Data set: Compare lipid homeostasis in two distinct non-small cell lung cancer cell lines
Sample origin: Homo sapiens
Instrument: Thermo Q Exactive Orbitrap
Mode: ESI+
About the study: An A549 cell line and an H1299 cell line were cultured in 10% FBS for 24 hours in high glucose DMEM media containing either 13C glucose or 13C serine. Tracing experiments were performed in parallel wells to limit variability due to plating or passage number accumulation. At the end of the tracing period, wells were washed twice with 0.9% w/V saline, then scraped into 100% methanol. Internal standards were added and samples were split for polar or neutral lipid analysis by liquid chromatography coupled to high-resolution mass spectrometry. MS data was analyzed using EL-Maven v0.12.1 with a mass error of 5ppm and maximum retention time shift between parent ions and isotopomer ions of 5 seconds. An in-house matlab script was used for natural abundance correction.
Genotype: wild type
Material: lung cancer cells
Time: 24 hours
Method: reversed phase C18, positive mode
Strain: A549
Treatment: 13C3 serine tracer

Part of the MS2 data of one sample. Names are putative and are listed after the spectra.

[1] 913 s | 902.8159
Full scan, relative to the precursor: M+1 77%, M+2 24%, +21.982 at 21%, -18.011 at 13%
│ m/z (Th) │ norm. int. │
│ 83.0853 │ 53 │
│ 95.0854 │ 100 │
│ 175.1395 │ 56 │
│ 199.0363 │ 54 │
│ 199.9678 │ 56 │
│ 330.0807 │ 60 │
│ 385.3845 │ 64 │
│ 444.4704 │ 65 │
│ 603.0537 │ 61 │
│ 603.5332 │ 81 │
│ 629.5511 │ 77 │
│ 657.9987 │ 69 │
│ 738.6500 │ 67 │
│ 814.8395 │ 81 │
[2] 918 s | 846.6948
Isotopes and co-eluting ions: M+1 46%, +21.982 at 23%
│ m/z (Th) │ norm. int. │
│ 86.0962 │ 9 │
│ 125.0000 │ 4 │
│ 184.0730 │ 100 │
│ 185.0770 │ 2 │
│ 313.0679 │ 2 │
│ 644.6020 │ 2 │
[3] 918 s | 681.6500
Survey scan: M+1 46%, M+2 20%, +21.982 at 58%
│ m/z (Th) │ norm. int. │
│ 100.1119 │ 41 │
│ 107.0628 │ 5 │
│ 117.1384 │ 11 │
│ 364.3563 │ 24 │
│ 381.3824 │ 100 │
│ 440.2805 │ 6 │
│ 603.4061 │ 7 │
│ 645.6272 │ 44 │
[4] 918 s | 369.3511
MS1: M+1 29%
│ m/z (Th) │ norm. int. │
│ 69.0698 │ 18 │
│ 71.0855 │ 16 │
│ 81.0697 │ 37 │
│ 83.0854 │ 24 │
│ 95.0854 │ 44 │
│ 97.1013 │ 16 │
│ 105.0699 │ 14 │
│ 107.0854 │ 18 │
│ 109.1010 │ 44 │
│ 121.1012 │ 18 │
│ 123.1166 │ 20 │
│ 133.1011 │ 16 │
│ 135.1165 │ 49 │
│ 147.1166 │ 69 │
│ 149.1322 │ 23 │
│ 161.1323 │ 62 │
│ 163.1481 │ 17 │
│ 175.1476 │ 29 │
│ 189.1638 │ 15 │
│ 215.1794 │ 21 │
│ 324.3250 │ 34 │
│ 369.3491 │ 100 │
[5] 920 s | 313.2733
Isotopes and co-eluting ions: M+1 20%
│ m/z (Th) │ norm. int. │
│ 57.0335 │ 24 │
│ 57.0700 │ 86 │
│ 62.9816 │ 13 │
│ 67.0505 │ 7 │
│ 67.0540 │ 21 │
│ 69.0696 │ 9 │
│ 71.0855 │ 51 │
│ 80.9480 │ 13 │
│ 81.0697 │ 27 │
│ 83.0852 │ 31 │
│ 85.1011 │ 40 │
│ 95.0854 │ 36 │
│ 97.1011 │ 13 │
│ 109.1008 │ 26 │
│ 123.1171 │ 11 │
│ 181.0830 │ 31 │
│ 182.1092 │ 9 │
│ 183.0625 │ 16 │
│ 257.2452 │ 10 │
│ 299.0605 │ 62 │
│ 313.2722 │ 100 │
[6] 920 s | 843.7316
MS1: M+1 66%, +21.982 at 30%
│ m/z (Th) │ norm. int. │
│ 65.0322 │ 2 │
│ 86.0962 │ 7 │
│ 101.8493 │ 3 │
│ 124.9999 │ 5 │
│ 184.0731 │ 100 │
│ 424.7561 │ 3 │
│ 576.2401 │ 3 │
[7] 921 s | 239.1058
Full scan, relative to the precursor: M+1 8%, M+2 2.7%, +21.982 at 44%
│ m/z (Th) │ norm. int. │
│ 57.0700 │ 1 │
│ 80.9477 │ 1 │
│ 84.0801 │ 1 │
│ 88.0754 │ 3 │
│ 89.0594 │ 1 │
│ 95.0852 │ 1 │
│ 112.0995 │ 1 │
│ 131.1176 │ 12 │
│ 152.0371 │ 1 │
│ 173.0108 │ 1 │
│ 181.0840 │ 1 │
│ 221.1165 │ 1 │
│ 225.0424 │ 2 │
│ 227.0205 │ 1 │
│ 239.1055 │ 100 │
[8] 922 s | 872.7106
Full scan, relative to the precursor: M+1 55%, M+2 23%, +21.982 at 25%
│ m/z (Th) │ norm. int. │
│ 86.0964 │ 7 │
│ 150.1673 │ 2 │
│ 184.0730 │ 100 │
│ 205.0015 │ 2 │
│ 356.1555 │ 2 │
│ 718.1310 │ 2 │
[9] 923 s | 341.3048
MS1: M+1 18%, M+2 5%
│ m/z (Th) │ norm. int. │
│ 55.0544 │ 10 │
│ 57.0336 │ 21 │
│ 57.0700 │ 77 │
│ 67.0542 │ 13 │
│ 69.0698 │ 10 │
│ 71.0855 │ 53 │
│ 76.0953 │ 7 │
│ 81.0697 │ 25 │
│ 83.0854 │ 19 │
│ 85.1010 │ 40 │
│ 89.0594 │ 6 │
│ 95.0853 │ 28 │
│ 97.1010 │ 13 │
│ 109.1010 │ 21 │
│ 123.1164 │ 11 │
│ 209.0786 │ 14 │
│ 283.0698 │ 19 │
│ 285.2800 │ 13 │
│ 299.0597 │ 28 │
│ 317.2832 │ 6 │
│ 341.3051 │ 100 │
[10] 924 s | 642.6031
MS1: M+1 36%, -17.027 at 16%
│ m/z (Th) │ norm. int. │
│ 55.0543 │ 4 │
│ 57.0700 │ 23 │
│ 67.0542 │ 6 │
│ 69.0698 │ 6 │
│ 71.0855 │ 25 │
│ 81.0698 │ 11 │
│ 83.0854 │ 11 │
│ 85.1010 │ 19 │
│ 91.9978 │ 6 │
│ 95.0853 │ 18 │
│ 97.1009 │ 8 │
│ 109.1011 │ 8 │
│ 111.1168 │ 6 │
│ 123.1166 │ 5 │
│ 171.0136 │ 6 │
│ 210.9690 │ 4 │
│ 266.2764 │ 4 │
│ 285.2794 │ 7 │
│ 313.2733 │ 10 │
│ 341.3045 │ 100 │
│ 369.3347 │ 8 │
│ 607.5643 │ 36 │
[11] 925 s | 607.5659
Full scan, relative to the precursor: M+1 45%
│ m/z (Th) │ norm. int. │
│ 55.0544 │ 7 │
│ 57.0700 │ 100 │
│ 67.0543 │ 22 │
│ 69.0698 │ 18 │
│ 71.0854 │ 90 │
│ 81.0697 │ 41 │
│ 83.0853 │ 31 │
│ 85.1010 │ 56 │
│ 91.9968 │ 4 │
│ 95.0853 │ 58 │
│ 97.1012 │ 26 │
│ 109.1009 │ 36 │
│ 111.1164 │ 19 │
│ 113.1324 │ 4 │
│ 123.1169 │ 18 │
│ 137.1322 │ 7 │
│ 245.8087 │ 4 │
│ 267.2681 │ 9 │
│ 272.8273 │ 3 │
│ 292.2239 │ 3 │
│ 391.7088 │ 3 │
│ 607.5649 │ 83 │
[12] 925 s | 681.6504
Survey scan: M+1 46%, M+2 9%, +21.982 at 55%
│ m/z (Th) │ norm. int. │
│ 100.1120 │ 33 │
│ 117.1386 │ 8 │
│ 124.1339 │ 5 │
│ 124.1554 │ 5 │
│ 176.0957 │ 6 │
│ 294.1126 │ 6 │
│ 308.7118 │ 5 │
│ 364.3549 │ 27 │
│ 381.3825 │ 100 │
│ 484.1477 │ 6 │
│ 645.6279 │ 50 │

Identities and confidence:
1 (902.8159): Lipid: TG 54:3 (C57H104O6, [M+NH4]+). Sum composition; the individual chains are not resolved.
Annotated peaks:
  83.0853: C6H11+
  95.0854: C7H11+
  603.5332: C39H71O4+
  629.5511: C41H73O4+
2 (846.6948): phosphatidylcholine; PC 40:0; C48H96NO8P; [M+H]+.
Annotated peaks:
  86.0962: C5H12N+
  184.0730: C5H15NO4P+
3 (681.6500): C42H85N2O4+; most likely C42H84N2O4 as [M+H]+. No structure assigned. Class: Fatty Acyls.
Structure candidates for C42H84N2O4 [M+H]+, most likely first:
  CCCCCCC(O)CCCCCCCCCCC(=O)NCCCCCCNC(=O)CCCCCCCCCCC(O)CCCCCC 30%
  none of these 70%
Annotated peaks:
  100.1119: C6H14N+
  117.1384: C6H17N2+
  364.3563: C24H46NO+
  381.3824: C24H49N2O+
  645.6272: C42H81N2O2+ (2 H2O lost)
4 (369.3511): Ion formula C27H45+; adduct and structure open. Class: Steroids and steroid derivatives. (p = 1.00).
Annotated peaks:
  69.0698: C5H9+
  71.0855: C5H11+
  81.0697: C6H9+
  83.0854: C6H11+
  95.0854: C7H11+
  97.1013: C7H13+
  105.0699: C8H9+
  107.0854: C8H11+
  109.1010: C8H13+
  121.1012: C9H13+
  123.1166: C9H15+
  133.1011: C10H13+
  135.1165: C10H15+
  147.1166: C11H15+
  149.1322: C11H17+
  161.1323: C12H17+
  163.1481: C12H19+
  175.1476: C13H19+ (C14H26 lost)
  189.1638: C14H21+ (C13H24 lost)
  215.1794: C16H23+ (C11H22 lost)
  369.3491: C27H45+ precursor
5 (313.2733): Ion formula C19H37O3+; adduct and structure open. Class: Glycerolipids. (p = 1.00).
Annotated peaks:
  57.0335: C3H5O+
  57.0700: C4H9+
  67.0540: C5H7+
  69.0696: C5H9+
  71.0855: C5H11+
  81.0697: C6H9+
  83.0852: C6H11+
  85.1011: C6H13+
  95.0854: C7H11+
  97.1011: C7H13+
  109.1008: C8H13+
  123.1171: C9H15+ (C10H22O3 lost)
  313.2722: C19H37O3+ precursor
6 (843.7316): SM 44:1;O2, C49H99N2O6P, [M+H]+; sphingomyelin by its class-specific fragments.
Annotated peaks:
  86.0962: C5H12N+
  124.9999: C2H6O4P+
  184.0731: C5H15NO4P+
7 (239.1058): [M+H]+ of C8H18N2O4S: 4-(2-Hydroxyethyl)-1-piperazineethanesulfonic acid, O=S(=O)(O)CCN1CCN(CCO)CC1. Class: Diazinanes.
Structure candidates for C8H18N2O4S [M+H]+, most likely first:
  4-(2-Hydroxyethyl)-1-piperazineethanesulfonic acid, O=S(=O)(O)CCN1CCN(CCO)CC1 96%
  none of these 4%
Annotated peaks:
  57.0700: C4H9+ (C4H10N2O4S lost)
  84.0801: C5H10N+ (C3H9NO4S lost)
  88.0754: C4H10NO+ (C4H9NO3S lost)
  89.0594: C4H9O2+ (C4H10N2O2S lost)
  95.0852: C7H11+ (CH8N2O4S lost)
  131.1176: C6H15N2O+ (C2H4O3S lost)
  152.0371: C4H10NO3S+ (C4H9NO lost)
  239.1055: C8H19N2O4S+ precursor
8 (872.7106): Level 3: PC 42:1 | C50H98NO8P | [M+H]+.
Annotated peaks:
  86.0964: C5H12N+
  184.0730: C5H15NO4P+
9 (341.3048): Ion formula C21H41O3+; adduct and structure open. Class: Glycerolipids. May be an in-source fragment. (p = 1.00).
Annotated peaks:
  55.0544: C4H7+
  57.0336: C3H5O+
  57.0700: C4H9+
  67.0542: C5H7+
  69.0698: C5H9+
  71.0855: C5H11+
  81.0697: C6H9+
  83.0854: C6H11+
  85.1010: C6H13+
  95.0853: C7H11+
  97.1010: C7H13+
  109.1010: C8H13+
  123.1164: C9H15+
  341.3051: C21H41O3+ precursor
10 (642.6031): diacylglycerol; DG 18:0_18:0; C39H76O5; [M+NH4]+.
Annotated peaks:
  55.0543: C4H7+
  57.0700: C4H9+
  67.0542: C5H7+
  69.0698: C5H9+
  71.0855: C5H11+
  81.0698: C6H9+
  83.0854: C6H11+
  85.1010: C6H13+
  91.9978: CH2NO4+
  95.0853: C7H11+
  97.1009: C7H13+
  109.1011: C8H13+
  111.1168: C8H15+
  123.1166: C9H15+
  285.2794: C18H37O2+
  313.2733: C19H37O3+
  341.3045: C21H41O3+
  369.3347: C23H45O3+
  607.5643: C39H75O4+ (H2O + NH3 lost)
11 (607.5659): Ion formula C39H75O4+; adduct and structure open. Class: Glycerolipids. (p = 1.00).
Annotated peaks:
  55.0544: C4H7+
  57.0700: C4H9+
  67.0543: C5H7+
  69.0698: C5H9+
  71.0854: C5H11+
  81.0697: C6H9+
  83.0853: C6H11+
  85.1010: C6H13+
  95.0853: C7H11+
  97.1012: C7H13+
  109.1009: C8H13+
  111.1164: C8H15+
  123.1169: C9H15+
  137.1322: C10H17+
  267.2681: C18H35O+
  607.5649: C39H75O4+ precursor
12 (681.6504): C42H85N2O4+; most likely C42H84N2O4 as [M+H]+. No structure assigned. Class: Fatty Acyls. (p = 0.98).
Structure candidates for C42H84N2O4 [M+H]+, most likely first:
  CCCCCCC(O)CCCCCCCCCCC(=O)NCCCCCCNC(=O)CCCCCCCCCCC(O)CCCCCC 30%
  none of these 70%
Annotated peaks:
  100.1120: C6H14N+
  117.1386: C6H17N2+
  381.3825: C24H49N2O+
  645.6279: C42H81N2O2+ (2 H2O lost)
